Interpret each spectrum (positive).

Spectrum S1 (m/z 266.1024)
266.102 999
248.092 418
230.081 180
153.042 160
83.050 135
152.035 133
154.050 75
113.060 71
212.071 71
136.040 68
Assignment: The ion is C13H16NO5+. Observed at 0.6 min.
Peak formulas, by exact mass: 83.050: C5H7O+; 113.060: C6H9O2+; 136.040: C7H6NO2+; 152.035: C7H6NO3+; 153.042: C7H7NO3+•; 154.050: C7H8NO3+; 212.071: C13H10NO2+ (3 H2O lost); 230.081: C13H12NO3+ (2 H2O lost); 248.092: C13H14NO4+ (H2O lost); 266.102: C13H16NO5+ (precursor)

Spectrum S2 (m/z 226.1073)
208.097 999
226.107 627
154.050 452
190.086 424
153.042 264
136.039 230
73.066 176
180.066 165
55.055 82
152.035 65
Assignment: Likely formula C11H15NO4 ([M+H]+, ion C11H16NO4+). Likely class: Benzene and substituted derivatives. Observed at 0.7 min.
Chance of each structure for C11H15NO4 [M+H]+: CC(O)C(C)Nc1cc(C(=O)O)ccc1O (in silico) (0.13); other (0.87)
Peak formulas, by exact mass: 55.055: C4H7+; 73.066: C4H9O+; 136.039: C7H6NO2+ (C4H10O2 lost); 152.035: C7H6NO3+ (C4H10O lost); 153.042: C7H7NO3+•; 154.050: C7H8NO3+ (C4H8O lost); 180.066: C9H10NO3+ (C2H6O lost); 190.086: C11H12NO2+ (2 H2O lost); 208.097: C11H14NO3+ (H2O lost); 226.107: C11H16NO4+ (precursor)

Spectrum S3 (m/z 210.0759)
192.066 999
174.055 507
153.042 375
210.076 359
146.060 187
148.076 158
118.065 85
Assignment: Likely formula C10H11NO4 ([M+H]+, ion C10H12NO4+). Observed at 0.8 min.
Chance of each structure for C10H11NO4 [M+H]+: CC(=O)CNc1cc(C(=O)O)ccc1O (0.24); other (0.76)
Peak formulas, by exact mass: 118.065: C8H8N+ (C2H4O4 lost); 146.060: C9H8NO+ (CH2O2 + H2O lost); 148.076: C9H10NO+ (CH2O3 lost); 153.042: C7H7NO3+•; 174.055: C10H8NO2+ (2 H2O lost); 192.066: C10H10NO3+ (H2O lost); 210.076: C10H12NO4+ (precursor)

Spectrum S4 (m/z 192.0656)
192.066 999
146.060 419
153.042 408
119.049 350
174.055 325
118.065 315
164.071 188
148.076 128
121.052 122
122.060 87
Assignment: The ion is C10H10NO3+. Likely class: Benzene and substituted derivatives. Observed at 0.8 min.
Peak formulas, by exact mass: 118.065: C8H8N+ (C2H2O3 lost); 119.049: C8H7O+ (C2H3NO2 lost); 121.052: C7H7NO+•; 122.060: C7H8NO+ (C3H2O2 lost); 146.060: C9H8NO+ (CH2O2 lost); 148.076: C9H10NO+ (CO2 lost); 153.042: C7H7NO3+•; 164.071: C9H10NO2+ (CO lost); 174.055: C10H8NO2+ (H2O lost); 192.066: C10H10NO3+ (precursor)

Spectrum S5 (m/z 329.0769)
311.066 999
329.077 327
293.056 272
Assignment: Likely formula C16H12N2O6 ([M+H]+, ion C16H13N2O6+). Observed at 0.8 min.
Chance of each structure for C16H12N2O6 [M+H]+: Actinocin, Cc1c2oc3c(C)ccc(C(=O)O)c3nc-2c(C(=O)O)c(N)c1=O (0.25); O=C(O)c1cccc(N=CC=Nc2cccc(C(=O)O)c2O)c1O (0.08); O=C(O)c1cc(N=CC=Nc2ccc(O)c(C(=O)O)c2)ccc1O (0.06); O=C(O)c1ccc(N=CC=Nc2ccc(C(=O)O)c(O)c2)cc1O (0.04); other (0.57)
Peak formulas, by exact mass: 293.056: C16H9N2O4+ (2 H2O lost); 311.066: C16H11N2O5+ (H2O lost); 329.077: C16H13N2O6+ (precursor)

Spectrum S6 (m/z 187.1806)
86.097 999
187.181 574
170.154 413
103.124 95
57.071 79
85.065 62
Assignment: Likely formula C10H22N2O ([M+H]+, ion C10H23N2O+). Observed at 0.9 min.
Chance of each structure for C10H22N2O [M+H]+: C5:0 Cadaverine, CCCCC(=O)NCCCCCN (in silico) (0.06); N-(5-aminopentyl)-3-methylbutanamide, CC(C)CC(=O)NCCCCCN (in silico) (0.05); other (0.89)
Peak formulas, by exact mass: 57.071: C4H9+; 85.065: C5H9O+; 86.097: C5H12N+; 103.124: C5H15N2+ (C5H8O lost); 170.154: C10H20NO+ (NH3 lost); 187.181: C10H23N2O+ (precursor)

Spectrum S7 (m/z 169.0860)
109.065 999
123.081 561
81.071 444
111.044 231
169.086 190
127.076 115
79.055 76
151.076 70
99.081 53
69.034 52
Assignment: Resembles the [M+H-H2O]+ spectrum of 3-hydroxy-4,6-nonadienoic acid (CCC=CC=CC(O)CC(=O)O, m/z 153.0910); the precursor differs by +O. 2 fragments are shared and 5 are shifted. That gives C9H13O3+. The formula is firmer than the structure. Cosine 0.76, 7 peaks. Observed at 0.9 min.
Peak formulas, by exact mass: 69.034: C4H5O+; 79.055: C6H7+ (C3H6O3 lost); 81.071: C6H9+ (C3H4O3 lost); 109.065: C7H9O+ (C2H4O2 lost); 111.044: C6H7O2+ (C3H6O lost); 127.076: C7H11O2+ (C2H2O lost); 151.076: C9H11O2+ (H2O lost); 169.086: C9H13O3+ (precursor)

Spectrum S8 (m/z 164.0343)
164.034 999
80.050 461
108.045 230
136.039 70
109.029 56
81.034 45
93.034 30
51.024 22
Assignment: The ion is C8H6NO3+. Observed at 1.0 min.
Chance of each structure for C8H5NO3 [M+H]+: 5-(1,3-oxazol-5-yl)furan-2-carbaldehyde, O=Cc1ccc(-c2cnco2)o1 (0.08); 6-hydroxy-1,3-benzoxazole-2-carbaldehyde, O=Cc1nc2ccc(O)cc2o1 (0.04); 2-(furan-2-yl)-1,3-oxazole-4-carbaldehyde, O=Cc1coc(-c2ccco2)n1 (0.03); other (0.85)
Peak formulas, by exact mass: 51.024: C4H3+; 80.050: C5H6N+ (C3O3 lost); 81.034: C5H5O+ (C3HNO2 lost); 93.034: C6H5O+ (C2HNO2 lost); 108.045: C6H6NO+ (C2O2 lost); 109.029: C6H5O2+ (C2HNO lost); 136.039: C7H6NO2+ (CO lost); 164.034: C8H6NO3+ (precursor)

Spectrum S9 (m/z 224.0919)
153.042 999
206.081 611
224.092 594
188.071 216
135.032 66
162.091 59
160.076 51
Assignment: Likely formula C11H13NO4 ([M+H]+, ion C11H14NO4+). Likely class: Benzene and substituted derivatives. Observed at 1.1 min.
Peak formulas, by exact mass: 153.042: C7H7NO3+•; 160.076: C10H10NO+ (CH2O2 + H2O lost); 162.091: C10H12NO+ (CH2O3 lost); 188.071: C11H10NO2+ (2 H2O lost); 206.081: C11H12NO3+ (H2O lost); 224.092: C11H14NO4+ (precursor)

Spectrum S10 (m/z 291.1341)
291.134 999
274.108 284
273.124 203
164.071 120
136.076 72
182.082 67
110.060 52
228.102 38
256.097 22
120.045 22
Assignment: The ion is C15H19N2O4+. Observed at 1.1 min.
Peak formulas, by exact mass: 110.060: C6H8NO+; 120.045: C7H6NO+; 136.076: C8H10NO+; 164.071: C9H10NO2+; 182.082: C9H12NO3+; 228.102: C14H14NO2+ (CH5NO2 lost); 256.097: C15H14NO3+ (H2O + NH3 lost); 273.124: C15H17N2O3+ (H2O lost); 274.108: C15H16NO4+ (NH3 lost); 291.134: C15H19N2O4+ (precursor)

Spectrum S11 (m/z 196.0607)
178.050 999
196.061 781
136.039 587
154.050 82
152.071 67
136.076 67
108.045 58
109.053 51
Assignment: Likely formula C9H9NO4 ([M+H]+, ion C9H10NO4+). Observed at 1.2 min.
Peak formulas, by exact mass: 108.045: C6H6NO+ (C3H4O3 lost); 136.039: C7H6NO2+ (C2H4O2 lost); 152.071: C8H10NO2+ (CO2 lost); 154.050: C7H8NO3+ (C2H2O lost); 178.050: C9H8NO3+ (H2O lost); 196.061: C9H10NO4+ (precursor)

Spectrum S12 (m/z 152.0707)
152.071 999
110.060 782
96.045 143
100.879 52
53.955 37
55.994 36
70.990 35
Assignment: Likely formula C8H9NO2 ([M+H]+, ion C8H10NO2+). Observed at 1.4 min.
Chance of each structure for C8H9NO2 [M+H]+: Acetaminophen, CC(=O)Nc1ccc(O)cc1 (0.18); other (0.82)
Peak formulas, by exact mass: 96.045: C5H6NO+ (C3H4O lost); 110.060: C6H8NO+ (C2H2O lost); 152.071: C8H10NO2+ (precursor)

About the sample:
Organism or sample type: Homo sapiens
Mass spectrometer: Q Exactive
Study design: Human fecal samples collected from participants at several sites over a series of study days, analysed by untargeted LC-MS/MS. This follow-up extends an earlier dataset; the design appears to be a time series per participant, with blanks, standards and wash runs for quality control.
Preparation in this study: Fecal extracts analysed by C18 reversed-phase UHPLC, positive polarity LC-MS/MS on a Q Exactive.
Material: feces
Method: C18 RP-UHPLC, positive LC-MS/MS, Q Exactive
Time: day 03
Data set: SEED - Hyperbaric Follow-Up Nov 2020
